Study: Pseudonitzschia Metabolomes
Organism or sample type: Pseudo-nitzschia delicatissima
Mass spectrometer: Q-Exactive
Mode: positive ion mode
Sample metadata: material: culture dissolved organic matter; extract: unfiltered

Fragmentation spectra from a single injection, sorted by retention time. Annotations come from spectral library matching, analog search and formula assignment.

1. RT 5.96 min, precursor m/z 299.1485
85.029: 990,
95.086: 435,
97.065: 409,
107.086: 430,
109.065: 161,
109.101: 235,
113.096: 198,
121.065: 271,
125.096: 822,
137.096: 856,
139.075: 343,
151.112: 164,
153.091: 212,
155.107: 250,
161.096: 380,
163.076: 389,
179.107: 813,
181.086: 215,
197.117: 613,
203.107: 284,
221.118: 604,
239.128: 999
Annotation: Ion C15H23O6+, likely [M+H]+ of C15H22O6; structure open.
Peak formulas, by exact mass: m/z 239.128 C13H19O4+ | m/z 221.118 C13H17O3+ | m/z 203.107 C13H15O2+ | m/z 197.117 C11H17O3+ | m/z 181.086 C10H13O3+ | m/z 179.107 C11H15O2+ | m/z 163.076 C10H11O2+ | m/z 161.096 C11H13O+ | m/z 155.107 C9H15O2+ | m/z 153.091 C9H13O2+ | m/z 151.112 C10H15O+ | m/z 139.075 C8H11O2+ | m/z 137.096 C9H13O+ | m/z 125.096 C8H13O+ | m/z 121.065 C8H9O+ | m/z 113.096 C7H13O+ | m/z 109.101 C8H13+ | m/z 109.065 C7H9O+ | m/z 107.086 C8H11+ | m/z 97.065 C6H9O+ | m/z 95.086 C7H11+ | m/z 85.029 C4H5O2+

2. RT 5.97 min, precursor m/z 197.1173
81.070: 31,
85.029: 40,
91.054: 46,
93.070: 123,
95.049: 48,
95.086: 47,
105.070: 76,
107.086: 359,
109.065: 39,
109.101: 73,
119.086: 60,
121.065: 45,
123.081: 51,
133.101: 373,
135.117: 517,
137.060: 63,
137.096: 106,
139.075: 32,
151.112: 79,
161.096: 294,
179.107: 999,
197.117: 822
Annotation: [M+H]+ of Loliolide (C11H16O3); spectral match. CC1(C)CC(O)CC2(C)OC(=O)C=C12 Stereochemistry is not determined. Co-elutes with 1, which gives this ion as a fragment: possibly formed in the source.
Peak formulas, by exact mass: m/z 197.117 C11H17O3+ (precursor) | m/z 179.107 C11H15O2+ | m/z 161.096 C11H13O+ | m/z 151.112 C10H15O+ | m/z 137.096 C9H13O+ | m/z 137.060 C8H9O2+ | m/z 135.117 C10H15+ | m/z 133.101 C10H13+ | m/z 123.081 C8H11O+ | m/z 121.065 C8H9O+ | m/z 119.086 C9H11+ | m/z 109.101 C8H13+ | m/z 109.065 C7H9O+ | m/z 107.086 C8H11+ | m/z 105.070 C8H9+ | m/z 95.086 C7H11+ | m/z 95.049 C6H7O+ | m/z 93.070 C7H9+ | m/z 91.054 C7H7+ | m/z 81.070 C6H9+

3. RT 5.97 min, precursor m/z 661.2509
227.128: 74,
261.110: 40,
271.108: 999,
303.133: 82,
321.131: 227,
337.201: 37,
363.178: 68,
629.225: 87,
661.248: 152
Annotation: Unknown.

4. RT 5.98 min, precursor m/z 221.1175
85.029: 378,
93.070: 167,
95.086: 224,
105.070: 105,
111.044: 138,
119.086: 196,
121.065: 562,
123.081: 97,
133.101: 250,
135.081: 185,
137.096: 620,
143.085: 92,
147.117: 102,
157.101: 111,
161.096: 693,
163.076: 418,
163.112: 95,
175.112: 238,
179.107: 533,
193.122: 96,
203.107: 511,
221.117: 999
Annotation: Ion formula C13H17O3+; adduct and structure open.
Peak formulas, by exact mass: m/z 221.117 C13H17O3+ (precursor) | m/z 203.107 C13H15O2+ | m/z 193.122 C12H17O2+ | m/z 179.107 C11H15O2+ | m/z 175.112 C12H15O+ | m/z 163.112 C11H15O+ | m/z 163.076 C10H11O2+ | m/z 161.096 C11H13O+ | m/z 157.101 C12H13+ | m/z 147.117 C11H15+ | m/z 143.085 C11H11+ | m/z 137.096 C9H13O+ | m/z 135.081 C9H11O+ | m/z 133.101 C10H13+ | m/z 123.081 C8H11O+ | m/z 121.065 C8H9O+ | m/z 119.086 C9H11+ | m/z 111.044 C6H7O2+ | m/z 105.070 C8H9+ | m/z 95.086 C7H11+ | m/z 93.070 C7H9+ | m/z 85.029 C4H5O2+

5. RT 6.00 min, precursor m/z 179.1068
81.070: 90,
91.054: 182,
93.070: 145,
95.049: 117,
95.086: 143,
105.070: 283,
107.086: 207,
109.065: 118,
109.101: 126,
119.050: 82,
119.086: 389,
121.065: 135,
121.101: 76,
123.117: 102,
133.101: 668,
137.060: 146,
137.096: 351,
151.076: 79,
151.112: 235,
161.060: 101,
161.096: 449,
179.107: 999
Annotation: Ion formula C11H15O2+; adduct and structure open. Possibly formed in the source.
Peak formulas, by exact mass: m/z 179.107 C11H15O2+ (precursor) | m/z 161.096 C11H13O+ | m/z 151.112 C10H15O+ | m/z 151.076 C9H11O2+ | m/z 137.096 C9H13O+ | m/z 137.060 C8H9O2+ | m/z 133.101 C10H13+ | m/z 123.117 C9H15+ | m/z 121.101 C9H13+ | m/z 121.065 C8H9O+ | m/z 119.086 C9H11+ | m/z 119.050 C8H7O+ | m/z 109.101 C8H13+ | m/z 109.065 C7H9O+ | m/z 107.086 C8H11+ | m/z 105.070 C8H9+ | m/z 95.086 C7H11+ | m/z 95.049 C6H7O+ | m/z 93.070 C7H9+ | m/z 91.054 C7H7+ | m/z 81.070 C6H9+

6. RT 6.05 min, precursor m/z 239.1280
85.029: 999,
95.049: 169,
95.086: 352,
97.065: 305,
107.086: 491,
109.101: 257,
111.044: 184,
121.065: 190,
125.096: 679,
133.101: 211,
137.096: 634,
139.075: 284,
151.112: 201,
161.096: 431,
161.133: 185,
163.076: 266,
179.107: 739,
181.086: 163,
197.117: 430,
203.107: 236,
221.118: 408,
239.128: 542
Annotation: Ion formula C13H19O4+; adduct and structure open.
Peak formulas, by exact mass: m/z 239.128 C13H19O4+ (precursor) | m/z 221.118 C13H17O3+ | m/z 203.107 C13H15O2+ | m/z 197.117 C11H17O3+ | m/z 181.086 C10H13O3+ | m/z 179.107 C11H15O2+ | m/z 163.076 C10H11O2+ | m/z 161.133 C12H17+ | m/z 161.096 C11H13O+ | m/z 151.112 C10H15O+ | m/z 139.075 C8H11O2+ | m/z 137.096 C9H13O+ | m/z 133.101 C10H13+ | m/z 125.096 C8H13O+ | m/z 121.065 C8H9O+ | m/z 111.044 C6H7O2+ | m/z 109.101 C8H13+ | m/z 107.086 C8H11+ | m/z 97.065 C6H9O+ | m/z 95.086 C7H11+ | m/z 95.049 C6H7O+ | m/z 85.029 C4H5O2+

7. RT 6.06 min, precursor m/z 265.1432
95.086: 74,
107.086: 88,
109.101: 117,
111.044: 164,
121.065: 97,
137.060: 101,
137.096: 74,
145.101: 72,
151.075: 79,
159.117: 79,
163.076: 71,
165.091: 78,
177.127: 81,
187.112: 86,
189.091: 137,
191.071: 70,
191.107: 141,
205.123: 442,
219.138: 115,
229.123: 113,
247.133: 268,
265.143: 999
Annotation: Ion formula C15H21O4+; adduct and structure open.
Peak formulas, by exact mass: m/z 265.143 C15H21O4+ (precursor) | m/z 247.133 C15H19O3+ | m/z 229.123 C15H17O2+ | m/z 219.138 C14H19O2+ | m/z 205.123 C13H17O2+ | m/z 191.107 C12H15O2+ | m/z 191.071 C11H11O3+ | m/z 189.091 C12H13O2+ | m/z 187.112 C13H15O+ | m/z 165.091 C10H13O2+ | m/z 163.076 C10H11O2+ | m/z 159.117 C12H15+ | m/z 151.075 C9H11O2+ | m/z 145.101 C11H13+ | m/z 137.096 C9H13O+ | m/z 137.060 C8H9O2+ | m/z 121.065 C8H9O+ | m/z 111.044 C6H7O2+ | m/z 109.101 C8H13+ | m/z 107.086 C8H11+ | m/z 95.086 C7H11+

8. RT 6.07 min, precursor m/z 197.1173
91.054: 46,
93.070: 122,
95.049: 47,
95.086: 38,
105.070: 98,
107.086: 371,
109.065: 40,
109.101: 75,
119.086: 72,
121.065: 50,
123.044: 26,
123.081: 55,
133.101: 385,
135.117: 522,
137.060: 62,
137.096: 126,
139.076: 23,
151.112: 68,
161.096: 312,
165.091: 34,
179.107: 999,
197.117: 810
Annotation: Level 2: Loliolide | C11H16O3 | [M+H]+ | CC1(C)CC(O)CC2(C)OC(=O)C=C12. Class: Organoheterocyclic compounds / Benzofurans. Possibly an in-source product of 6.
Peak formulas, by exact mass: m/z 197.117 C11H17O3+ (precursor) | m/z 179.107 C11H15O2+ | m/z 161.096 C11H13O+ | m/z 151.112 C10H15O+ | m/z 137.096 C9H13O+ | m/z 137.060 C8H9O2+ | m/z 135.117 C10H15+ | m/z 133.101 C10H13+ | m/z 123.081 C8H11O+ | m/z 123.044 C7H7O2+ | m/z 121.065 C8H9O+ | m/z 119.086 C9H11+ | m/z 109.101 C8H13+ | m/z 109.065 C7H9O+ | m/z 107.086 C8H11+ | m/z 105.070 C8H9+ | m/z 95.086 C7H11+ | m/z 95.049 C6H7O+ | m/z 93.070 C7H9+ | m/z 91.054 C7H7+

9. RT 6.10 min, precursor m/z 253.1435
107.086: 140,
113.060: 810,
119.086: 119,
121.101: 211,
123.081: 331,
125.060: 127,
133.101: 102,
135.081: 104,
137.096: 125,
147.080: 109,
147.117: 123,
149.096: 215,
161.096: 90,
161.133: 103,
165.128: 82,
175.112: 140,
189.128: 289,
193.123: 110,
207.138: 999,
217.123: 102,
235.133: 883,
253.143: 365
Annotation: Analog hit: artemisinin | CC1CCC2C(C)C(=O)OC3OC4(C)CCC1C32OO4 | [M+H-H2O]+ | delta -12.0000 | -C. That gives C14H21O4+. The link is tentative.
Peak formulas, by exact mass: m/z 253.143 C14H21O4+ (precursor) | m/z 235.133 C14H19O3+ | m/z 217.123 C14H17O2+ | m/z 207.138 C13H19O2+ | m/z 193.123 C12H17O2+ | m/z 189.128 C13H17O+ | m/z 175.112 C12H15O+ | m/z 165.128 C11H17O+ | m/z 161.133 C12H17+ | m/z 161.096 C11H13O+ | m/z 149.096 C10H13O+ | m/z 147.117 C11H15+ | m/z 147.080 C10H11O+ | m/z 137.096 C9H13O+ | m/z 135.081 C9H11O+ | m/z 133.101 C10H13+ | m/z 125.060 C7H9O2+ | m/z 123.081 C8H11O+ | m/z 121.101 C9H13+ | m/z 119.086 C9H11+ | m/z 113.060 C6H9O2+ | m/z 107.086 C8H11+

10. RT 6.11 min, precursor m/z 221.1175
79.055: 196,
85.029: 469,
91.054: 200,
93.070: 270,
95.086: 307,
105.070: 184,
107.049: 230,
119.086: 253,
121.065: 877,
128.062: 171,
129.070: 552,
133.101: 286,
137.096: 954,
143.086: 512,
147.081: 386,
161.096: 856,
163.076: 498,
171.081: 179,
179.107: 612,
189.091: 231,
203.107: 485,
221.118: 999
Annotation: Ion formula C13H17O3+; adduct and structure open.
Peak formulas, by exact mass: m/z 221.118 C13H17O3+ (precursor) | m/z 203.107 C13H15O2+ | m/z 189.091 C12H13O2+ | m/z 179.107 C11H15O2+ | m/z 171.081 C12H11O+ | m/z 163.076 C10H11O2+ | m/z 161.096 C11H13O+ | m/z 147.081 C10H11O+ | m/z 143.086 C11H11+ | m/z 137.096 C9H13O+ | m/z 133.101 C10H13+ | m/z 129.070 C10H9+ | m/z 128.062 C10H8+• | m/z 121.065 C8H9O+ | m/z 119.086 C9H11+ | m/z 107.049 C7H7O+ | m/z 105.070 C8H9+ | m/z 95.086 C7H11+ | m/z 93.070 C7H9+ | m/z 91.054 C7H7+ | m/z 85.029 C4H5O2+ | m/z 79.055 C6H7+

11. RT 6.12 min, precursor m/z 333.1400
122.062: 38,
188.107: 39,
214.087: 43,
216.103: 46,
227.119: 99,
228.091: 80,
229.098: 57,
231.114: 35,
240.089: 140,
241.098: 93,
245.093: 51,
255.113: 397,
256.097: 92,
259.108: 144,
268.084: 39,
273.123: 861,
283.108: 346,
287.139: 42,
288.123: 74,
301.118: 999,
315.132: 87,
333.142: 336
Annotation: No annotation.

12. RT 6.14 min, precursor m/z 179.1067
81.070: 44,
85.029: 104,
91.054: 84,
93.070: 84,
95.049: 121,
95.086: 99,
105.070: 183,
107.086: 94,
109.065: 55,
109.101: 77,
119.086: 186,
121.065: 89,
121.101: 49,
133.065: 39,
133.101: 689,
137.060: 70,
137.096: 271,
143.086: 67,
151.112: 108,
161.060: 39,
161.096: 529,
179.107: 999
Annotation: Ion formula C11H15O2+; adduct and structure open. Possibly formed in the source.
Peak formulas, by exact mass: m/z 179.107 C11H15O2+ (precursor) | m/z 161.096 C11H13O+ | m/z 151.112 C10H15O+ | m/z 143.086 C11H11+ | m/z 137.096 C9H13O+ | m/z 137.060 C8H9O2+ | m/z 133.101 C10H13+ | m/z 133.065 C9H9O+ | m/z 121.101 C9H13+ | m/z 121.065 C8H9O+ | m/z 119.086 C9H11+ | m/z 109.101 C8H13+ | m/z 109.065 C7H9O+ | m/z 107.086 C8H11+ | m/z 105.070 C8H9+ | m/z 95.086 C7H11+ | m/z 95.049 C6H7O+ | m/z 93.070 C7H9+ | m/z 91.054 C7H7+ | m/z 85.029 C4H5O2+ | m/z 81.070 C6H9+

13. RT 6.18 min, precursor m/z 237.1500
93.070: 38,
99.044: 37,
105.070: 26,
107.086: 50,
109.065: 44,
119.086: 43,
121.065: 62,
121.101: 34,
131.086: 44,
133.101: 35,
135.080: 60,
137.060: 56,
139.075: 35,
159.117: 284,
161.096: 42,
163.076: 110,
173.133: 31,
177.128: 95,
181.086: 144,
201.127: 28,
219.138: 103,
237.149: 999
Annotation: Ion C14H21O3+, likely [M+H]+ of C14H20O3; structure open.
Peak formulas, by exact mass: m/z 237.149 C14H21O3+ (precursor) | m/z 219.138 C14H19O2+ | m/z 201.127 C14H17O+ | m/z 181.086 C10H13O3+ | m/z 177.128 C12H17O+ | m/z 173.133 C13H17+ | m/z 163.076 C10H11O2+ | m/z 161.096 C11H13O+ | m/z 159.117 C12H15+ | m/z 139.075 C8H11O2+ | m/z 137.060 C8H9O2+ | m/z 135.080 C9H11O+ | m/z 133.101 C10H13+ | m/z 131.086 C10H11+ | m/z 121.101 C9H13+ | m/z 121.065 C8H9O+ | m/z 119.086 C9H11+ | m/z 109.065 C7H9O+ | m/z 107.086 C8H11+ | m/z 105.070 C8H9+ | m/z 99.044 C5H7O2+ | m/z 93.070 C7H9+

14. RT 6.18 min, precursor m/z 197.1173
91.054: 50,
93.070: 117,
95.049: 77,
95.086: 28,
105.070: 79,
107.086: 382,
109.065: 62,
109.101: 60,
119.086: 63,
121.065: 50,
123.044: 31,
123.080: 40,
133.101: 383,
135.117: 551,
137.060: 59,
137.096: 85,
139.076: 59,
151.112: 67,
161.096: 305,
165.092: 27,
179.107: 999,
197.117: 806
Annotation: Neutral formula C11H16O3 ([M+H]+); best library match Loliolide, SMILES CC1(C)CC(O)CC2(C)OC(=O)C=C12. (Benzofurans).
Peak formulas, by exact mass: m/z 197.117 C11H17O3+ (precursor) | m/z 179.107 C11H15O2+ | m/z 161.096 C11H13O+ | m/z 151.112 C10H15O+ | m/z 137.096 C9H13O+ | m/z 137.060 C8H9O2+ | m/z 135.117 C10H15+ | m/z 133.101 C10H13+ | m/z 123.080 C8H11O+ | m/z 123.044 C7H7O2+ | m/z 121.065 C8H9O+ | m/z 119.086 C9H11+ | m/z 109.101 C8H13+ | m/z 109.065 C7H9O+ | m/z 107.086 C8H11+ | m/z 105.070 C8H9+ | m/z 95.086 C7H11+ | m/z 95.049 C6H7O+ | m/z 93.070 C7H9+ | m/z 91.054 C7H7+

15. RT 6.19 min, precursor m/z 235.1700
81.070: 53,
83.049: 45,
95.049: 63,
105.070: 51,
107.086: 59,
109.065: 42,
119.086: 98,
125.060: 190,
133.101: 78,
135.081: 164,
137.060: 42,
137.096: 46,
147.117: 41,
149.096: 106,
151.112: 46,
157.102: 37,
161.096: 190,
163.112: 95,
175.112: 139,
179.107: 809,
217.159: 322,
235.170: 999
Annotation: Ion C15H23O2+, likely [M+H]+ of C15H22O2; structure open.
Peak formulas, by exact mass: m/z 235.170 C15H23O2+ (precursor) | m/z 217.159 C15H21O+ | m/z 179.107 C11H15O2+ | m/z 175.112 C12H15O+ | m/z 163.112 C11H15O+ | m/z 161.096 C11H13O+ | m/z 157.102 C12H13+ | m/z 151.112 C10H15O+ | m/z 149.096 C10H13O+ | m/z 147.117 C11H15+ | m/z 137.096 C9H13O+ | m/z 137.060 C8H9O2+ | m/z 135.081 C9H11O+ | m/z 133.101 C10H13+ | m/z 125.060 C7H9O2+ | m/z 119.086 C9H11+ | m/z 109.065 C7H9O+ | m/z 107.086 C8H11+ | m/z 105.070 C8H9+ | m/z 95.049 C6H7O+ | m/z 83.049 C5H7O+ | m/z 81.070 C6H9+

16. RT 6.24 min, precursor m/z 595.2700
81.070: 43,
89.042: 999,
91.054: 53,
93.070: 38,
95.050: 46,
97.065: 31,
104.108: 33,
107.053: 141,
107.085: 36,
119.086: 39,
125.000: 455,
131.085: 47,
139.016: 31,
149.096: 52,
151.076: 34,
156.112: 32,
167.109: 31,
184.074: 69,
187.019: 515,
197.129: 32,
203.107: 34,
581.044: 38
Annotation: No confident match or formula.

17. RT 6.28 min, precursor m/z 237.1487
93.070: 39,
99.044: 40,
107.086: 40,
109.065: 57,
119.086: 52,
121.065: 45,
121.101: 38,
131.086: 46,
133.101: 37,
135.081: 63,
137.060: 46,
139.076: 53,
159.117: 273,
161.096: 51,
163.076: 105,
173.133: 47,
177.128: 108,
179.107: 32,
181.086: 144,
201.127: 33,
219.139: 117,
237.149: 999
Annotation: Ion C14H21O3+, likely [M+H]+ of C14H20O3; structure open.
Peak formulas, by exact mass: m/z 237.149 C14H21O3+ (precursor) | m/z 219.139 C14H19O2+ | m/z 201.127 C14H17O+ | m/z 181.086 C10H13O3+ | m/z 179.107 C11H15O2+ | m/z 177.128 C12H17O+ | m/z 173.133 C13H17+ | m/z 163.076 C10H11O2+ | m/z 161.096 C11H13O+ | m/z 159.117 C12H15+ | m/z 139.076 C8H11O2+ | m/z 137.060 C8H9O2+ | m/z 135.081 C9H11O+ | m/z 133.101 C10H13+ | m/z 131.086 C10H11+ | m/z 121.101 C9H13+ | m/z 121.065 C8H9O+ | m/z 119.086 C9H11+ | m/z 109.065 C7H9O+ | m/z 107.086 C8H11+ | m/z 99.044 C5H7O2+ | m/z 93.070 C7H9+

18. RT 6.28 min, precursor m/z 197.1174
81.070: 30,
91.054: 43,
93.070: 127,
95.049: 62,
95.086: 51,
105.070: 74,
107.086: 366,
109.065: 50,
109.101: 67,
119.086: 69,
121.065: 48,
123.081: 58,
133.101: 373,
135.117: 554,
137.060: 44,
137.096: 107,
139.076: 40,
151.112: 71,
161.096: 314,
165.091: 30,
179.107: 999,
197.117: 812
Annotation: Level 2: Loliolide | C11H16O3 | [M+H]+ | CC1(C)CC(O)CC2(C)OC(=O)C=C12 Regioisomers cannot be ruled out by MS2. (Benzofurans).
Peak formulas, by exact mass: m/z 197.117 C11H17O3+ (precursor) | m/z 179.107 C11H15O2+ | m/z 161.096 C11H13O+ | m/z 151.112 C10H15O+ | m/z 137.096 C9H13O+ | m/z 137.060 C8H9O2+ | m/z 135.117 C10H15+ | m/z 133.101 C10H13+ | m/z 123.081 C8H11O+ | m/z 121.065 C8H9O+ | m/z 119.086 C9H11+ | m/z 109.101 C8H13+ | m/z 109.065 C7H9O+ | m/z 107.086 C8H11+ | m/z 105.070 C8H9+ | m/z 95.086 C7H11+ | m/z 95.049 C6H7O+ | m/z 93.070 C7H9+ | m/z 91.054 C7H7+ | m/z 81.070 C6H9+

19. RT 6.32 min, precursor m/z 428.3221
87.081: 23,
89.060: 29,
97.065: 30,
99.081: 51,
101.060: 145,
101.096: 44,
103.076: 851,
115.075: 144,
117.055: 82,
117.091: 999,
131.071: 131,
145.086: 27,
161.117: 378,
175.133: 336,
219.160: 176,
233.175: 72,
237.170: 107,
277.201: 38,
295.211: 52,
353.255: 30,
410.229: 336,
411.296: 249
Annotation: Ion C20H46NO8+, likely [M+NH4]+ of C20H42O8; structure open.
Peak formulas, by exact mass: m/z 411.296 C20H43O8+ | m/z 295.211 C14H31O6+ | m/z 237.170 C11H25O5+ | m/z 233.175 C12H25O4+ | m/z 219.160 C11H23O4+ | m/z 175.133 C9H19O3+ | m/z 161.117 C8H17O3+ | m/z 131.071 C6H11O3+ | m/z 117.091 C6H13O2+ | m/z 117.055 C5H9O3+ | m/z 115.075 C6H11O2+ | m/z 103.076 C5H11O2+ | m/z 101.096 C6H13O+ | m/z 101.060 C5H9O2+ | m/z 99.081 C6H11O+

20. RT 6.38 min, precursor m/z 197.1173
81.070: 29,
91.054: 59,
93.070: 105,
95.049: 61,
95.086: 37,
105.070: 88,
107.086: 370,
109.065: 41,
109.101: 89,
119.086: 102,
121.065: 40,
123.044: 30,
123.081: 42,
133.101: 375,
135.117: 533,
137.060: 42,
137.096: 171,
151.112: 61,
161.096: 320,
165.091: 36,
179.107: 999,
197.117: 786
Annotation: Level 2: Loliolide | C11H16O3 | [M+H]+ | CC1(C)CC(O)CC2(C)OC(=O)C=C12. Compound class: Benzofurans.
Peak formulas, by exact mass: m/z 197.117 C11H17O3+ (precursor) | m/z 179.107 C11H15O2+ | m/z 161.096 C11H13O+ | m/z 151.112 C10H15O+ | m/z 137.096 C9H13O+ | m/z 137.060 C8H9O2+ | m/z 135.117 C10H15+ | m/z 133.101 C10H13+ | m/z 123.081 C8H11O+ | m/z 123.044 C7H7O2+ | m/z 121.065 C8H9O+ | m/z 119.086 C9H11+ | m/z 109.101 C8H13+ | m/z 109.065 C7H9O+ | m/z 107.086 C8H11+ | m/z 105.070 C8H9+ | m/z 95.086 C7H11+ | m/z 95.049 C6H7O+ | m/z 93.070 C7H9+ | m/z 91.054 C7H7+ | m/z 81.070 C6H9+

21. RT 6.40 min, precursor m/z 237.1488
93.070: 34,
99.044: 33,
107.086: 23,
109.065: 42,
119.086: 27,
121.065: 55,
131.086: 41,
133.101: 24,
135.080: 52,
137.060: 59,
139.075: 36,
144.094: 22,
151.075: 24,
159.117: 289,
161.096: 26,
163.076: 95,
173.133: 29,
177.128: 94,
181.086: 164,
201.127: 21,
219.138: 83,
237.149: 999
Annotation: Ion formula C14H21O3+; adduct and structure open.
Peak formulas, by exact mass: m/z 237.149 C14H21O3+ (precursor) | m/z 219.138 C14H19O2+ | m/z 201.127 C14H17O+ | m/z 181.086 C10H13O3+ | m/z 177.128 C12H17O+ | m/z 173.133 C13H17+ | m/z 163.076 C10H11O2+ | m/z 161.096 C11H13O+ | m/z 159.117 C12H15+ | m/z 151.075 C9H11O2+ | m/z 139.075 C8H11O2+ | m/z 137.060 C8H9O2+ | m/z 135.080 C9H11O+ | m/z 133.101 C10H13+ | m/z 131.086 C10H11+ | m/z 121.065 C8H9O+ | m/z 119.086 C9H11+ | m/z 109.065 C7H9O+ | m/z 107.086 C8H11+ | m/z 99.044 C5H7O2+ | m/z 93.070 C7H9+

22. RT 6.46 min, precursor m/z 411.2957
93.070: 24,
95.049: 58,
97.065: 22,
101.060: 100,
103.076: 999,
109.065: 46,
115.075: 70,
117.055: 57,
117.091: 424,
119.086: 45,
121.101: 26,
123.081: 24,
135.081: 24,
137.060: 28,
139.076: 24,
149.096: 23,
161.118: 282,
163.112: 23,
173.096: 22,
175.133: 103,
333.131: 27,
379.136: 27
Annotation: Ion C20H43O8+, likely [M+H]+ of C20H42O8; structure open.
Possible structures for C20H42O8 [M+H]+ (probability): CC(O)COC(C)COC(C)COC(C)COC(C)COC(C)COCCO (in silico) (0.06) | CC(CO)OCC(C)OCC(C)OCC(C)OCC(C)OCC(C)OCCO (in silico) (0.05) | CCOCC(O)COC(C)COC(C)COC(C)COC(C)COC(C)CO (0.03) | other (0.86)
Peak formulas, by exact mass: m/z 175.133 C9H19O3+ | m/z 161.118 C8H17O3+ | m/z 119.086 C9H11+ | m/z 117.091 C6H13O2+ | m/z 117.055 C5H9O3+ | m/z 115.075 C6H11O2+ | m/z 109.065 C7H9O+ | m/z 103.076 C5H11O2+ | m/z 101.060 C5H9O2+ | m/z 95.049 C6H7O+

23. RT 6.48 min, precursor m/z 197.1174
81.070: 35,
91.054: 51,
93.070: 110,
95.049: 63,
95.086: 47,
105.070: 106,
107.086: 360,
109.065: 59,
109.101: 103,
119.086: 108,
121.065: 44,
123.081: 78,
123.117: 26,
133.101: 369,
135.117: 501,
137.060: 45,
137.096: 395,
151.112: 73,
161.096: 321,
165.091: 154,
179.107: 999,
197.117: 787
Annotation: [M+H]+ of Loliolide (C11H16O3); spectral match. CC1(C)CC(O)CC2(C)OC(=O)C=C12. Class: Benzofurans.
Peak formulas, by exact mass: m/z 197.117 C11H17O3+ (precursor) | m/z 179.107 C11H15O2+ | m/z 161.096 C11H13O+ | m/z 151.112 C10H15O+ | m/z 137.096 C9H13O+ | m/z 137.060 C8H9O2+ | m/z 135.117 C10H15+ | m/z 133.101 C10H13+ | m/z 123.117 C9H15+ | m/z 123.081 C8H11O+ | m/z 121.065 C8H9O+ | m/z 119.086 C9H11+ | m/z 109.101 C8H13+ | m/z 109.065 C7H9O+ | m/z 107.086 C8H11+ | m/z 105.070 C8H9+ | m/z 95.086 C7H11+ | m/z 95.049 C6H7O+ | m/z 93.070 C7H9+ | m/z 91.054 C7H7+ | m/z 81.070 C6H9+

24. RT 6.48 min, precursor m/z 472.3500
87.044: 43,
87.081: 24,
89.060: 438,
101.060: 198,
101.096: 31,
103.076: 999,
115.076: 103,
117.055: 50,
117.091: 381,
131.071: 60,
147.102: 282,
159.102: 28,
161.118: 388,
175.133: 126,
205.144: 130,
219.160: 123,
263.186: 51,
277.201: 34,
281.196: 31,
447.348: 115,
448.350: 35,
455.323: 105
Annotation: Ion C22H50NO9+, likely [M+NH4]+ of C22H46O9; structure open.
Peak formulas, by exact mass: m/z 455.323 C22H47O9+ | m/z 219.160 C11H23O4+ | m/z 205.144 C10H21O4+ | m/z 175.133 C9H19O3+ | m/z 161.118 C8H17O3+ | m/z 147.102 C7H15O3+ | m/z 131.071 C6H11O3+ | m/z 117.091 C6H13O2+ | m/z 117.055 C5H9O3+ | m/z 115.076 C6H11O2+ | m/z 103.076 C5H11O2+ | m/z 101.060 C5H9O2+ | m/z 89.060 C4H9O2+ | m/z 87.044 C4H7O2+

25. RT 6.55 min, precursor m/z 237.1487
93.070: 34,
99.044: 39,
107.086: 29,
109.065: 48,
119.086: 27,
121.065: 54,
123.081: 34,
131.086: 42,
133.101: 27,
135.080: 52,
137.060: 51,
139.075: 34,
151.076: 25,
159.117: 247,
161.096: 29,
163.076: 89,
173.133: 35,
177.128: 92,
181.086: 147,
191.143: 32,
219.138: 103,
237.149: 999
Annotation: Ion C14H21O3+, likely [M+H]+ of C14H20O3; structure open.
Peak formulas, by exact mass: m/z 237.149 C14H21O3+ (precursor) | m/z 219.138 C14H19O2+ | m/z 191.143 C13H19O+ | m/z 181.086 C10H13O3+ | m/z 177.128 C12H17O+ | m/z 173.133 C13H17+ | m/z 163.076 C10H11O2+ | m/z 161.096 C11H13O+ | m/z 159.117 C12H15+ | m/z 151.076 C9H11O2+ | m/z 139.075 C8H11O2+ | m/z 137.060 C8H9O2+ | m/z 135.080 C9H11O+ | m/z 133.101 C10H13+ | m/z 131.086 C10H11+ | m/z 123.081 C8H11O+ | m/z 121.065 C8H9O+ | m/z 119.086 C9H11+ | m/z 109.065 C7H9O+ | m/z 107.086 C8H11+ | m/z 99.044 C5H7O2+ | m/z 93.070 C7H9+
